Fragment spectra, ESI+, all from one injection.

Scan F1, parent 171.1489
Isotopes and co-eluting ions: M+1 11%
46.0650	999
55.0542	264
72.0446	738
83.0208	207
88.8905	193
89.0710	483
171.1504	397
C9H18N2O, seen as [M+H]+; assigned to 3-Cyclohexyl-1,1-dimethylurea, CN(C)C(=O)NC1CCCCC1. Confidence 0.90. Elutes at 4.0 min. CE 50.
Assigned peaks: 171.1504 = C9H19N2O+ precursor | 89.0710 = C3H9N2O+ (loss of C6H10) | 72.0446 = C3H6NO+ (loss of C6H13N) | 55.0542 = C4H7+ (loss of C5H12N2O) | 46.0650 = C2H8N+ (loss of C7H11NO)
Structure candidates for C9H18N2O [M+H]+, most likely first: 3-Cyclohexyl-1,1-dimethylurea, CN(C)C(=O)NC1CCCCC1 (90%) | something else (10%)

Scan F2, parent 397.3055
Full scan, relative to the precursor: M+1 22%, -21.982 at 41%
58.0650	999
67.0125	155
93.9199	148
Ion formula C22H41N2O4+; adduct and structure open. Confidence 0.93. Elutes at 4.0 min. CE 50.
Assigned peaks: 58.0650 = C3H8N+
Structure candidates for C22H40N2O4 [M+H]+, most likely first: bis(2,2,6,6-tetramethylpiperidin-4-yl) butanedioate, CC1(C)CC(OC(=O)CCC(=O)OC2CC(C)(C)NC(C)(C)C2)CC(C)(C)N1 (28%) | something else (72%)

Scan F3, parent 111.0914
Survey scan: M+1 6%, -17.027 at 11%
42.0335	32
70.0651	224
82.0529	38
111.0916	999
Ion formula C6H11N2+; adduct and structure open. Confidence 0.99. Elutes at 4.0 min. CE 50.
Assigned peaks: 111.0916 = C6H11N2+ precursor | 70.0651 = C4H8N+ (loss of C2H3N) | 42.0335 = C2H4N+ (loss of C4H7N)

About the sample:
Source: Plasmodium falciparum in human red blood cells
Acquired on: Thermo Orbitrap Exploris 240
Run details: strain: PfD7-GFP; health: infected; material: red blood cells; time: 8 h; treatment: vehicle (DMSO); chromatography: HILIC; Atlantis Premier BEH Z-HILIC (100 x 2.1mm, 1.7um)
Title: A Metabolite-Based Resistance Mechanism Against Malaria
